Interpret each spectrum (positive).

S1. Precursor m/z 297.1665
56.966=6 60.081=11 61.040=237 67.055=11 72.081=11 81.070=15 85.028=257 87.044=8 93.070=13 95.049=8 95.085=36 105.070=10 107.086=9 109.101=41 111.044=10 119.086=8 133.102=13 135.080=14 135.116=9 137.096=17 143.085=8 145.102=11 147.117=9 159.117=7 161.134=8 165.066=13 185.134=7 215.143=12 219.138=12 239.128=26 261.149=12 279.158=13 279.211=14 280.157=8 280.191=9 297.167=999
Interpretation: Likely formula C14H26O5 ([M+Na]+, ion C14H26NaO5+). This ion alone may not settle the call. Elutes at 3.5 min.
Annotated peaks: 297.167 = C14H26NaO5+ (precursor) | 219.138 = C14H19O2+ (H7NaO3 lost) | 145.102 = C11H13+ | 137.096 = C9H13O+ | 135.080 = C9H11O+ | 133.102 = C10H13+ | 109.101 = C8H13+ | 95.085 = C7H11+ | 93.070 = C7H9+ | 85.028 = C4H5O2+ | 81.070 = C6H9+ | 67.055 = C5H7+

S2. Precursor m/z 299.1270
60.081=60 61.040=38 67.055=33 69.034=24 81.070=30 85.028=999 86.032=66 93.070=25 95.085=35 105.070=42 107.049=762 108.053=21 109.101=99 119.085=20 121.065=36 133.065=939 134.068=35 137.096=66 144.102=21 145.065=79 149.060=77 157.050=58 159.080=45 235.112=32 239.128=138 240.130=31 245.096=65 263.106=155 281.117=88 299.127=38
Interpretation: Ion formula C18H19O4+; adduct and structure open. Elutes at 3.5 min.
Annotated peaks: 299.127 = C18H19O4+ (precursor) | 281.117 = C18H17O3+ (H2O lost) | 263.106 = C18H15O2+ (2 H2O lost) | 245.096 = C18H13O+ (3 H2O lost) | 159.080 = C11H11O+ | 157.050 = C7H9O4+ | 149.060 = C9H9O2+ | 145.065 = C10H9O+ | 137.096 = C9H13O+ | 133.065 = C9H9O+ | 109.101 = C8H13+ | 107.049 = C7H7O+ | 105.070 = C8H9+ | 85.028 = C4H5O2+

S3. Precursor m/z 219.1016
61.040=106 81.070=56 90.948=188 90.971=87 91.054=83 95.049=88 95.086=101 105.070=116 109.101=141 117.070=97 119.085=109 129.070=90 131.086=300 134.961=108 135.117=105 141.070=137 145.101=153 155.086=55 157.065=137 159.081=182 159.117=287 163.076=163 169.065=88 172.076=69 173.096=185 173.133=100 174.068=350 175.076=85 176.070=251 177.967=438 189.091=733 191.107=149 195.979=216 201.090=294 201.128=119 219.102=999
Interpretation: Ion formula C13H15O3+; adduct and structure open. Elutes at 3.4 min.
Candidates for C13H16O4 [M+H-H2O]+, with the chance of each: CC(=O)c1ccc2c(c1)C(O)C(C(C)(C)O)O2 0.16 | other 0.84
Annotated peaks: 219.102 = C13H15O3+ (precursor) | 201.090 = C13H13O2+ (H2O lost) | 191.107 = C12H15O2+ (CO lost) | 189.091 = C12H13O2+ (CH2O lost) | 175.076 = C11H11O2+ (C2H4O lost) | 174.068 = C11H10O2+• | 173.096 = C12H13O+ (CH2O2 lost) | 169.065 = C12H9O+ (CH6O2 lost) | 163.076 = C10H11O2+ (C3H4O lost) | 159.081 = C11H11O+ (C2H4O2 lost) | 157.065 = C11H9O+ (C2H6O2 lost) | 155.086 = C12H11+ (CH2O2 + H2O lost) | 145.101 = C11H13+ (C2H2O3 lost) | 141.070 = C11H9+ (C2H6O3 lost) | 135.117 = C10H15+ (C3O3 lost) | 131.086 = C10H11+ (C3H4O3 lost) | 129.070 = C10H9+ (C3H6O3 lost) | 119.085 = C9H11+ | 117.070 = C9H9+ | 105.070 = C8H9+ | 95.086 = C7H11+ | 95.049 = C6H7O+ | 91.054 = C7H7+ | 81.070 = C6H9+

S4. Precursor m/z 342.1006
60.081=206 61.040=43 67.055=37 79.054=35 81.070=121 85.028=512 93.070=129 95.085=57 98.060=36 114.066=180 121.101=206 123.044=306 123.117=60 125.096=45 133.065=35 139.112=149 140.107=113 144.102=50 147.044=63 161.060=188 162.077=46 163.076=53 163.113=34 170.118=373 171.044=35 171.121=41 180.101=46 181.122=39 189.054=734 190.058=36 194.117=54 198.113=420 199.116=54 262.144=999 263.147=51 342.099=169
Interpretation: Likely formula C15H19NO6S ([M+H]+, ion C15H20NO6S+). Elutes at 3.7 min.
Annotated peaks: 342.099 = C15H20NO6S+ (precursor) | 262.144 = C15H20NO3+ (SO3 lost) | 198.113 = C10H16NO3+ | 194.117 = C11H16NO2+ | 189.054 = C11H9O3+ | 180.101 = C10H14NO2+ | 170.118 = C9H16NO2+ | 163.076 = C10H11O2+ | 161.060 = C10H9O2+ | 147.044 = C9H7O2+ | 144.102 = C7H14NO2+ | 140.107 = C8H14NO+ | 139.112 = C9H15O+ | 125.096 = C8H13O+ | 123.117 = C9H15+ | 123.044 = C7H7O2+ | 121.101 = C9H13+ | 95.085 = C7H11+ | 93.070 = C7H9+ | 85.028 = C4H5O2+ | 81.070 = C6H9+ | 60.081 = C3H10N+

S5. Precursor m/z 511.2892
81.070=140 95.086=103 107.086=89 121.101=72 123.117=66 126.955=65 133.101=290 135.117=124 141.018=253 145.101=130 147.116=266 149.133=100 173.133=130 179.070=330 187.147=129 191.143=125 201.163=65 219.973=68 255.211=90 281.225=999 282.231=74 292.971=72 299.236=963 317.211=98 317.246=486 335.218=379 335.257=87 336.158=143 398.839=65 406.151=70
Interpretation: Likely formula C27H42O9 ([M+H]+, ion C27H43O9+). Elutes at 4.1 min.
Annotated peaks: 336.158 = C18H24O6+• | 335.257 = C21H35O3+ | 317.246 = C21H33O2+ | 317.211 = C20H29O3+ | 299.236 = C21H31O+ | 281.225 = C21H29+ | 255.211 = C19H27+ | 201.163 = C15H21+ | 191.143 = C13H19O+ | 187.147 = C14H19+ | 179.070 = C10H11O3+ | 173.133 = C13H17+ | 149.133 = C11H17+ | 147.116 = C11H15+ | 145.101 = C11H13+ | 141.018 = C6H5O4+ | 135.117 = C10H15+ | 133.101 = C10H13+ | 123.117 = C9H15+ | 121.101 = C9H13+ | 107.086 = C8H11+ | 95.086 = C7H11+ | 81.070 = C6H9+

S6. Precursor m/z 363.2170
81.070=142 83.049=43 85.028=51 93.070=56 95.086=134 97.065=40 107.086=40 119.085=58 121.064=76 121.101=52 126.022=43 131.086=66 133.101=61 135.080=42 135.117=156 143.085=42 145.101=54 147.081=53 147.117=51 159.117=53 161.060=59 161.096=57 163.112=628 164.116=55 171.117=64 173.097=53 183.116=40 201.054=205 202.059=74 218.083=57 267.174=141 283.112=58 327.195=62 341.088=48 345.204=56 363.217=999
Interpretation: Likely formula C21H30O5 ([M+H]+, ion C21H31O5+). Elutes at 3.6 min.
Candidates for C21H30O5 [M+H]+, with the chance of each: CC12CCC(=O)C=C1CCC1C2C(=O)CC2(C)C1CCC2(O)C(O)CO 0.16 | CC(=O)C1C(O)C(O)C2C3CCC4=CC(=O)CCC4(C)C3C(O)CC12C 0.03 | CC12CCC(=O)C=C1CCC1C2C(=O)CC2(C)C(C(O)CO)CCC12O 0.03 | other 0.78
Annotated peaks: 363.217 = C21H31O5+ (precursor) | 327.195 = C21H27O3+ (2 H2O lost) | 267.174 = C19H23O+ (C2H8O4 lost) | 183.116 = C14H15+ | 171.117 = C13H15+ | 163.112 = C11H15O+ | 161.096 = C11H13O+ | 161.060 = C10H9O2+ | 159.117 = C12H15+ | 147.117 = C11H15+ | 147.081 = C10H11O+ | 145.101 = C11H13+ | 143.085 = C11H11+ | 135.117 = C10H15+ | 135.080 = C9H11O+ | 133.101 = C10H13+ | 131.086 = C10H11+ | 121.101 = C9H13+ | 121.064 = C8H9O+ | 119.085 = C9H11+ | 107.086 = C8H11+ | 97.065 = C6H9O+ | 95.086 = C7H11+ | 93.070 = C7H9+ | 85.028 = C4H5O2+ | 83.049 = C5H7O+ | 81.070 = C6H9+

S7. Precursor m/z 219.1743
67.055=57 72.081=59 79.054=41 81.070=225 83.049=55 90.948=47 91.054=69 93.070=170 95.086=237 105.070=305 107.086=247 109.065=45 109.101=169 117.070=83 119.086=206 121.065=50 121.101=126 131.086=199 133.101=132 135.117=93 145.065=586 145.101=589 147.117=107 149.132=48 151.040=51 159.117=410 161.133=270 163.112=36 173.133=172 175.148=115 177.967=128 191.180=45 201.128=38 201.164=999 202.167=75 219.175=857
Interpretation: Ion formula C15H23O+; adduct and structure open. Elutes at 3.6 min.
Annotated peaks: 219.175 = C15H23O+ (precursor) | 201.164 = C15H21+ (H2O lost) | 191.180 = C14H23+ (CO lost) | 175.148 = C13H19+ (C2H4O lost) | 173.133 = C13H17+ (C2H6O lost) | 161.133 = C12H17+ (C3H6O lost) | 159.117 = C12H15+ (C3H8O lost) | 149.132 = C11H17+ (C4H6O lost) | 147.117 = C11H15+ (C4H8O lost) | 145.101 = C11H13+ (C4H10O lost) | 135.117 = C10H15+ (C5H8O lost) | 133.101 = C10H13+ (C5H10O lost) | 131.086 = C10H11+ (C5H12O lost) | 121.101 = C9H13+ (C6H10O lost) | 121.065 = C8H9O+ (C7H14 lost) | 119.086 = C9H11+ | 117.070 = C9H9+ | 109.101 = C8H13+ | 109.065 = C7H9O+ | 107.086 = C8H11+ | 105.070 = C8H9+ | 95.086 = C7H11+ | 93.070 = C7H9+ | 91.054 = C7H7+ | 83.049 = C5H7O+ | 81.070 = C6H9+ | 79.054 = C6H7+ | 67.055 = C5H7+

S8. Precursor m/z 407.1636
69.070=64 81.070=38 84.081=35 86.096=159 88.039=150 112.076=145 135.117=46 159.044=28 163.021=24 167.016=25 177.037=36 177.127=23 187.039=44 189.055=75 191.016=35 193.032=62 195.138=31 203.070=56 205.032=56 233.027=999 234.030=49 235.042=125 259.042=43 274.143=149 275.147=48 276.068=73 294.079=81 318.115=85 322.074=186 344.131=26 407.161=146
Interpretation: Likely formula C20H26N2O5S ([M+H]+, ion C20H27N2O5S+). Class: Carboxylic acids and derivatives. Elutes at 3.5 min.
Annotated peaks: 407.161 = C20H27N2O5S+ (precursor) | 322.074 = C15H16NO5S+ (C5H11N lost) | 318.115 = C17H20NO3S+ (C3H7NO2 lost) | 294.079 = C14H16NO4S+ | 276.068 = C14H14NO3S+ | 274.143 = C16H20NO3+ | 259.042 = C14H11O3S+ | 235.042 = C12H11O3S+ | 233.027 = C12H9O3S+ | 205.032 = C11H9O2S+ | 203.070 = C12H11O3+ | 193.032 = C10H9O2S+ | 189.055 = C11H9O3+ | 135.117 = C10H15+ | 112.076 = C6H10NO+ | 88.039 = C3H6NO2+ | 86.096 = C5H12N+ | 69.070 = C5H9+

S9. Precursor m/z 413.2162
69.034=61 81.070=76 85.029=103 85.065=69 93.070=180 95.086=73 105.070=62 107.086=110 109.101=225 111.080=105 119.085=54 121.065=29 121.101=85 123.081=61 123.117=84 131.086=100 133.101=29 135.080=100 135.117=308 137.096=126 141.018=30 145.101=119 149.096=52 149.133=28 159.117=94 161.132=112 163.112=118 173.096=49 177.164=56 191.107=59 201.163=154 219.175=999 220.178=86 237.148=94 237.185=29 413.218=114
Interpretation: Likely formula C21H32O8 ([M+H]+, ion C21H33O8+). Elutes at 3.5 min.
Annotated peaks: 413.218 = C21H33O8+ (precursor) | 237.148 = C14H21O3+ | 219.175 = C15H23O+ | 201.163 = C15H21+ | 191.107 = C12H15O2+ | 177.164 = C13H21+ | 173.096 = C12H13O+ | 163.112 = C11H15O+ | 161.132 = C12H17+ | 159.117 = C12H15+ | 149.096 = C10H13O+ | 145.101 = C11H13+ | 137.096 = C9H13O+ | 135.117 = C10H15+ | 135.080 = C9H11O+ | 131.086 = C10H11+ | 123.117 = C9H15+ | 123.081 = C8H11O+ | 121.101 = C9H13+ | 119.085 = C9H11+ | 111.080 = C7H11O+ | 109.101 = C8H13+ | 107.086 = C8H11+ | 105.070 = C8H9+ | 95.086 = C7H11+ | 93.070 = C7H9+ | 85.065 = C5H9O+ | 85.029 = C4H5O2+ | 81.070 = C6H9+ | 69.034 = C4H5O+

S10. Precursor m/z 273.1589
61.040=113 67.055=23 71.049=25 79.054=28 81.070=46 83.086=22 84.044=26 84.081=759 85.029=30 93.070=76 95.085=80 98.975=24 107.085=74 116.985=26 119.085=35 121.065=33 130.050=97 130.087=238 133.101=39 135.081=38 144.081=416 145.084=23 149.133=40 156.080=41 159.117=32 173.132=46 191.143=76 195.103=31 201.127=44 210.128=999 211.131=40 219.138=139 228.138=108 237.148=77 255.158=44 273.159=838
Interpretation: Likely formula C16H20N2O2 ([M+H]+, ion C16H21N2O2+). Class: Carboxylic acids and derivatives. Elutes at 3.7 min.
Annotated peaks: 273.159 = C16H21N2O2+ (precursor) | 228.138 = C15H18NO+ (CH3NO lost) | 219.138 = C14H19O2+ (C2H2N2 lost) | 210.128 = C15H16N+ (CH5NO2 lost) | 201.127 = C14H17O+ (C2H4N2O lost) | 191.143 = C13H19O+ (C3H2N2O lost) | 173.132 = C13H17+ | 156.080 = C11H10N+ | 149.133 = C11H17+ | 144.081 = C10H10N+ | 130.087 = C6H12NO2+ | 107.085 = C8H11+ | 95.085 = C7H11+ | 93.070 = C7H9+ | 84.081 = C5H10N+ | 81.070 = C6H9+

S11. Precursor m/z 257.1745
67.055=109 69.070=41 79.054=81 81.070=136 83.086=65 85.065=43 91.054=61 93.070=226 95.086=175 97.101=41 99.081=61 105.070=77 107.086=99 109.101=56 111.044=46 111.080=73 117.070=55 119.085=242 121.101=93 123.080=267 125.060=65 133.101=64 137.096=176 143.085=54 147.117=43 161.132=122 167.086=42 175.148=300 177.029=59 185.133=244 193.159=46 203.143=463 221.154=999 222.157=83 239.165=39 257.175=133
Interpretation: Ion formula C14H25O4+; adduct and structure open. Elutes at 3.5 min.
Annotated peaks: 257.175 = C14H25O4+ (precursor) | 221.154 = C14H21O2+ (2 H2O lost) | 203.143 = C14H19O+ (3 H2O lost) | 193.159 = C13H21O+ (CH2O2 + H2O lost) | 185.133 = C14H17+ (H8O4 lost) | 175.148 = C13H19+ (CH6O4 lost) | 161.132 = C12H17+ (C2H8O4 lost) | 147.117 = C11H15+ | 143.085 = C11H11+ | 137.096 = C9H13O+ | 133.101 = C10H13+ | 125.060 = C7H9O2+ | 123.080 = C8H11O+ | 121.101 = C9H13+ | 119.085 = C9H11+ | 117.070 = C9H9+ | 111.080 = C7H11O+ | 111.044 = C6H7O2+ | 109.101 = C8H13+ | 107.086 = C8H11+ | 105.070 = C8H9+ | 99.081 = C6H11O+ | 97.101 = C7H13+ | 95.086 = C7H11+ | 93.070 = C7H9+ | 91.054 = C7H7+ | 85.065 = C5H9O+ | 83.086 = C6H11+ | 81.070 = C6H9+ | 79.054 = C6H7+ | 69.070 = C5H9+ | 67.055 = C5H7+

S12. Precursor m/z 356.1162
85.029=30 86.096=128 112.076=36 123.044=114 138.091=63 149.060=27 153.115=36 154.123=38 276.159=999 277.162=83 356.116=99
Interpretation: Likely formula C16H21NO6S ([M+H]+, ion C16H22NO6S+). Elutes at 3.7 min.
Candidates for C16H21NO6S [M+H]+, with the chance of each: O=C(C=CCCc1ccc(OS(=O)(=O)O)c(O)c1)N1CCCCC1 (in silico) 0.09 | O=C(C=CCCc1ccc(O)c(OS(=O)(=O)O)c1)N1CCCCC1 (in silico) 0.06 | other 0.85
Annotated peaks: 356.116 = C16H22NO6S+ (precursor) | 276.159 = C16H22NO3+ (SO3 lost) | 138.091 = C8H12NO+ | 123.044 = C7H7O2+ | 86.096 = C5H12N+

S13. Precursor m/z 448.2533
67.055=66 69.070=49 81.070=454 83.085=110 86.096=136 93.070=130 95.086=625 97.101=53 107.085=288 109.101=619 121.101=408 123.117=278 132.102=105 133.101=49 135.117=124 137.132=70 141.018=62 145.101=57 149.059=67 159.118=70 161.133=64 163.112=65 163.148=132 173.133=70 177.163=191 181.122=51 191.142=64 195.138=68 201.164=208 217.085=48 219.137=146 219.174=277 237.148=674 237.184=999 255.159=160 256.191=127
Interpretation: Likely formula C21H34O9 ([M+NH4]+, ion C21H38NO9+). Elutes at 4.3 min.
Annotated peaks: 256.191 = C14H26NO3+ | 255.159 = C14H23O4+ | 237.184 = C15H25O2+ | 237.148 = C14H21O3+ | 219.174 = C15H23O+ | 219.137 = C14H19O2+ | 217.085 = C13H13O3+ | 201.164 = C15H21+ | 195.138 = C12H19O2+ | 191.142 = C13H19O+ | 181.122 = C11H17O2+ | 177.163 = C13H21+ | 173.133 = C13H17+ | 163.148 = C12H19+ | 163.112 = C11H15O+ | 161.133 = C12H17+ | 159.118 = C12H15+ | 149.059 = C9H9O2+ | 145.101 = C11H13+ | 141.018 = C6H5O4+ | 137.132 = C10H17+ | 135.117 = C10H15+ | 133.101 = C10H13+ | 123.117 = C9H15+ | 121.101 = C9H13+ | 109.101 = C8H13+ | 107.085 = C8H11+ | 97.101 = C7H13+ | 95.086 = C7H11+ | 93.070 = C7H9+ | 83.085 = C6H11+ | 81.070 = C6H9+ | 69.070 = C5H9+ | 67.055 = C5H7+

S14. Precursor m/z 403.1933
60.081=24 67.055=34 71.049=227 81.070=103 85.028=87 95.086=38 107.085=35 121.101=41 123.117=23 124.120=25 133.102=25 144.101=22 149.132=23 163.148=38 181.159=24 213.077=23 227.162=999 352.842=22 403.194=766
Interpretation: Likely formula C17H32O9 ([M+Na]+, ion C17H32NaO9+). Elutes at 4.1 min.
Annotated peaks: 403.194 = C17H32NaO9+ (precursor) | 227.162 = C11H24NaO3+ | 121.101 = C9H13+ | 85.028 = C4H5O2+ | 81.070 = C6H9+ | 71.049 = C4H7O+

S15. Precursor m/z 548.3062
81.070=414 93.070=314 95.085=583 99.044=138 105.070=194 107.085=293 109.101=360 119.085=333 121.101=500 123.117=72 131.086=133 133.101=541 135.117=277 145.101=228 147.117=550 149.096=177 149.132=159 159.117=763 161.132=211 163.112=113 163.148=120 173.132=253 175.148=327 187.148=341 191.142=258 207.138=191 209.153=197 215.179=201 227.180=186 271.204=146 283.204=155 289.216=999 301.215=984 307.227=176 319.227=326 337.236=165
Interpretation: Likely formula C26H42O11 ([M+NH4]+, ion C26H46NO11+). Elutes at 4.1 min.
Annotated peaks: 337.236 = C20H33O4+ | 319.227 = C20H31O3+ | 307.227 = C19H31O3+ | 301.215 = C20H29O2+ | 289.216 = C19H29O2+ | 283.204 = C20H27O+ | 227.180 = C17H23+ | 215.179 = C16H23+ | 209.153 = C13H21O2+ | 207.138 = C13H19O2+ | 191.142 = C13H19O+ | 187.148 = C14H19+ | 175.148 = C13H19+ | 173.132 = C13H17+ | 163.148 = C12H19+ | 163.112 = C11H15O+ | 161.132 = C12H17+ | 159.117 = C12H15+ | 149.132 = C11H17+ | 149.096 = C10H13O+ | 147.117 = C11H15+ | 145.101 = C11H13+ | 135.117 = C10H15+ | 133.101 = C10H13+ | 131.086 = C10H11+ | 123.117 = C9H15+ | 121.101 = C9H13+ | 119.085 = C9H11+ | 109.101 = C8H13+ | 107.085 = C8H11+ | 105.070 = C8H9+ | 99.044 = C5H7O2+ | 95.085 = C7H11+ | 93.070 = C7H9+ | 81.070 = C6H9+

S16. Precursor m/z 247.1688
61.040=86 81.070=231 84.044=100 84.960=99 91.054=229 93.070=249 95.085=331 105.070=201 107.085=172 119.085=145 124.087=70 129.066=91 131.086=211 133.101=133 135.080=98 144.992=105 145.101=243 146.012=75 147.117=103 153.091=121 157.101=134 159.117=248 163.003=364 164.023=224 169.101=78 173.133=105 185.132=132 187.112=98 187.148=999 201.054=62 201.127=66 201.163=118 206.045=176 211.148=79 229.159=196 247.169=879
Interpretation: Ion formula C16H23O2+; adduct and structure open. Elutes at 3.9 min.
Annotated peaks: 247.169 = C16H23O2+ (precursor) | 229.159 = C16H21O+ (H2O lost) | 211.148 = C16H19+ (2 H2O lost) | 201.163 = C15H21+ (CH2O2 lost) | 201.127 = C14H17O+ (C2H6O lost) | 187.148 = C14H19+ (C2H4O2 lost) | 187.112 = C13H15O+ (C3H8O lost) | 185.132 = C14H17+ (C2H6O2 lost) | 173.133 = C13H17+ (C3H6O2 lost) | 169.101 = C13H13+ (C3H10O2 lost) | 159.117 = C12H15+ (C4H8O2 lost) | 157.101 = C12H13+ (C4H10O2 lost) | 153.091 = C9H13O2+ (C7H10 lost) | 147.117 = C11H15+ | 145.101 = C11H13+ | 135.080 = C9H11O+ | 133.101 = C10H13+ | 131.086 = C10H11+ | 119.085 = C9H11+ | 107.085 = C8H11+ | 105.070 = C8H9+ | 95.085 = C7H11+ | 93.070 = C7H9+ | 91.054 = C7H7+ | 81.070 = C6H9+

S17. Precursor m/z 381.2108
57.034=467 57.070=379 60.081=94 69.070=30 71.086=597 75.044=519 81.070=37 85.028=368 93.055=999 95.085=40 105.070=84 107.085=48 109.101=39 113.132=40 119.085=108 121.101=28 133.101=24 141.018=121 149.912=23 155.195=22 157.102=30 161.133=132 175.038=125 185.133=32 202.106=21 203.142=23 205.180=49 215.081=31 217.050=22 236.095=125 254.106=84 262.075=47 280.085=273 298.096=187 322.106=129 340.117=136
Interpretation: Likely formula C17H32O9 ([M+H]+, ion C17H33O9+). Elutes at 4.1 min.
Annotated peaks: 205.180 = C11H25O3+ | 175.038 = C10H7O3+ | 161.133 = C12H17+ | 141.018 = C6H5O4+ | 119.085 = C9H11+ | 107.085 = C8H11+ | 105.070 = C8H9+ | 93.055 = C3H9O3+ | 85.028 = C4H5O2+ | 75.044 = C3H7O2+ | 71.086 = C5H11+ | 57.070 = C4H9+ | 57.034 = C3H5O+

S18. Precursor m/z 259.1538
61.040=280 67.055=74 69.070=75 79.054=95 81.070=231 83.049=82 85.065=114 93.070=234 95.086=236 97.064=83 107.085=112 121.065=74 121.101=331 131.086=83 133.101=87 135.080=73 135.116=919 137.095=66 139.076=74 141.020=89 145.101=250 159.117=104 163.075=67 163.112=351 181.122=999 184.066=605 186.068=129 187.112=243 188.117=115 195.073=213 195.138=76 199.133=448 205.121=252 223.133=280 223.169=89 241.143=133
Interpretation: Likely formula C13H22O5 ([M+H]+, ion C13H23O5+). Elutes at 3.8 min.
Candidates for C13H22O5 [M+H]+, with the chance of each: 7-[(2R,5R)-5-(carboxymethyl)oxolan-2-yl]heptanoic acid, O=C(O)CCCCCCC1CCC(CC(=O)O)O1 0.38 | other 0.62
Annotated peaks: 241.143 = C13H21O4+ (H2O lost) | 223.133 = C13H19O3+ (2 H2O lost) | 205.121 = C13H17O2+ (3 H2O lost) | 199.133 = C11H19O3+ (C2H4O2 lost) | 195.138 = C12H19O2+ (CH2O2 + H2O lost) | 187.112 = C13H15O+ (H8O4 lost) | 181.122 = C11H17O2+ (C2H6O3 lost) | 163.112 = C11H15O+ (C2H8O4 lost) | 163.075 = C10H11O2+ (C3H12O3 lost) | 159.117 = C12H15+ | 145.101 = C11H13+ | 139.076 = C8H11O2+ | 137.095 = C9H13O+ | 135.116 = C10H15+ | 135.080 = C9H11O+ | 133.101 = C10H13+ | 131.086 = C10H11+ | 121.101 = C9H13+ | 121.065 = C8H9O+ | 107.085 = C8H11+ | 97.064 = C6H9O+ | 95.086 = C7H11+ | 93.070 = C7H9+ | 85.065 = C5H9O+ | 83.049 = C5H7O+ | 81.070 = C6H9+ | 79.054 = C6H7+ | 69.070 = C5H9+ | 67.055 = C5H7+

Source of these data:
Source: Homo sapiens
MS platform: Q Exactive
Study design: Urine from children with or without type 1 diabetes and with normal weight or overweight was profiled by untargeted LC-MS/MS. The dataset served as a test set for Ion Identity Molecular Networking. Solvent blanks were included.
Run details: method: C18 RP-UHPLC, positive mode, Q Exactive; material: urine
Study: IIN - Seed Urine Data
